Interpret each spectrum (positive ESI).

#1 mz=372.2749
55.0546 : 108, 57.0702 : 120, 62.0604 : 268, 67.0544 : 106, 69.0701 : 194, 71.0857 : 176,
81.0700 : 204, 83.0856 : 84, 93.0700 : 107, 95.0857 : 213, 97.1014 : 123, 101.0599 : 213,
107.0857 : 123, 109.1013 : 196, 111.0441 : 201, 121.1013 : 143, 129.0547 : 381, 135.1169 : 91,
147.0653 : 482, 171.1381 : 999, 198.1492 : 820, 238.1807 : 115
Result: Tentative composition C20H38NO5+. (p = 0.86). RT = 6.7 min

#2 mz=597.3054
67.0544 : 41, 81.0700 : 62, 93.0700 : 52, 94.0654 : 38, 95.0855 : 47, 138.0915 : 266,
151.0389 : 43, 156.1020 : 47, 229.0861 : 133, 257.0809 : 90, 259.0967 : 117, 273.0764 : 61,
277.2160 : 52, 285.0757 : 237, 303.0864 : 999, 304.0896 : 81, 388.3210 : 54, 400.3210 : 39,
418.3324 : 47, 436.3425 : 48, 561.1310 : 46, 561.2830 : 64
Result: Ion formula C34H45O9+; adduct and structure open. (p = 0.95). RT = 6.7 min

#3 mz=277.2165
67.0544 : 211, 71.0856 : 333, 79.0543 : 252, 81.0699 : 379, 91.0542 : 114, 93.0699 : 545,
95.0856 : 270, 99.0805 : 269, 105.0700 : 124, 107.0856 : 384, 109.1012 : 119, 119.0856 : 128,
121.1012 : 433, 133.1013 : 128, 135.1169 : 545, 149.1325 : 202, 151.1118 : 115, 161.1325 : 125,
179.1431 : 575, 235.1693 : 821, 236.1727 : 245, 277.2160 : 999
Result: Ion formula C18H29O2+; adduct and structure open. (p = 1.00). RT = 6.7 min

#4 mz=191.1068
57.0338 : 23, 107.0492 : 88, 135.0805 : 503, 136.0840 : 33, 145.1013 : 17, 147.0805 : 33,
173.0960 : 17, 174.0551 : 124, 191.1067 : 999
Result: Ion formula C12H15O2+; adduct and structure open. (p = 1.00). RT = 6.7 min

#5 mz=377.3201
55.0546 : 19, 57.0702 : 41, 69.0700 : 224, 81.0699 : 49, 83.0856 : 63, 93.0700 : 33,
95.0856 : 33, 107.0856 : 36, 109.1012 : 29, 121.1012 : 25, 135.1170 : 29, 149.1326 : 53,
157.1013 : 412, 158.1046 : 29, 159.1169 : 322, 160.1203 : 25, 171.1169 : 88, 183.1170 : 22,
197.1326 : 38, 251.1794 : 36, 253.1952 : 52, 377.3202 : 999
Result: Ion formula C28H41+; adduct and structure open. (p = 0.99). RT = 6.7 min.
Chance of each structure for C28H44O2 [M+H-2H2O]+: CC1=C(C=CC2=CCCC3(C)C2CCC3C(C)C=CC(C)C(C)C)CC(O)CC1O, p=0.06 | CC(C)C(C)C=CC(C)C1CCC2C3=C(CCC21C)C1(C)CCC(O)CC1(O)C=C3 (in silico), p=0.05 | something else, p=0.89

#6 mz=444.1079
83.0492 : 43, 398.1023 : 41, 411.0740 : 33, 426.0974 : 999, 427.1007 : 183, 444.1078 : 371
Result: Likely formula C25H17NO7 ([M+H]+, ion C25H18NO7+). (p = 0.74). RT = 6.8 min.
Chance of each structure for C25H17NO7 [M+H]+: COc1ccc2c3c(n(-c4ccc(O)c(C(=O)O)c4)c(=O)c2c1OC)-c1ccccc1C3=O, p=0.35 | something else, p=0.65

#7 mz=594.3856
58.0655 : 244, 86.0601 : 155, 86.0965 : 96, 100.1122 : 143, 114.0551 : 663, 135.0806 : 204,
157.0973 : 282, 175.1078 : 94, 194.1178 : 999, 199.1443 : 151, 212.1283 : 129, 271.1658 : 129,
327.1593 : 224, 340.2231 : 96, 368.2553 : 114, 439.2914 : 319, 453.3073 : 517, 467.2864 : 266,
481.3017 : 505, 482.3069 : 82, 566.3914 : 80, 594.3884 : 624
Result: Likely formula C30H51N5O7 ([M+H]+, ion C30H52N5O7+). (p = 0.98). RT = 6.8 min.
Chance of each structure for C30H51N5O7 [M+H]+: Destruxin B, CCC(C)C1N=C(O)C2CCCN2C(=O)C(CC(C)C)OC(=O)CCN=C(O)C(C)N(C)C(=O)C(C(C)C)N(C)C1=O, p=0.10 | Bursaphelocide-B, CCC(C)C1N=C(O)C2CCCN2C(=O)C(C(C)CC)OC(=O)CCN=C(O)C(C)N(C)C(=O)C(C(C)C)N(C)C1=O, p=0.05 | something else, p=0.85

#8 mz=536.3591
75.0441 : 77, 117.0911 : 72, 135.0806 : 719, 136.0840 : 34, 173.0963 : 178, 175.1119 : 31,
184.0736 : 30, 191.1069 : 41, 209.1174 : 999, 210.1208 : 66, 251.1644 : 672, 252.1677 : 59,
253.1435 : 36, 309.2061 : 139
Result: Likely formula C30H46O7 ([M+NH4]+, ion C30H50NO7+). Likely class: Benzene and substituted derivatives. (p = 0.97). RT = 6.8 min

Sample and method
Sample origin: Alternaria
Instrument: Q Exactive
Method: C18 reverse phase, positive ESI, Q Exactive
Time: 3 weeks
Material: fungal culture extract
Extract: ethyl acetate
Project: Chemical and Genetic Fungal Diversity
Tags: LCMS, ALTERNARIA
Repository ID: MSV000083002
